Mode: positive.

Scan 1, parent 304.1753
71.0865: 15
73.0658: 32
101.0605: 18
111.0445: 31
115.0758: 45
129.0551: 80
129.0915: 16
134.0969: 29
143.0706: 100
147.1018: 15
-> Composition C14H26NO6+; not identified further. Estimated probability 0.99. Retention 11.4 min.
Assigned peaks: 71.0865 = C5H11+; 73.0658 = C4H9O+; 101.0605 = C5H9O2+; 111.0445 = C6H7O2+; 115.0758 = C6H11O2+; 129.0551 = C6H9O3+; 129.0915 = C7H13O2+; 147.1018 = C7H15O3+

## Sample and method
Source: Fusarium fujikuroi
Acquired on: Q Exactive
Sample metadata: treatment: conditioned medium of R. solanacearum GMI1000 (ralsolamycin producer); medium: high-nitrogen ICI medium (60 mM NH4NO3); material: culture extract
Study: Fusarium
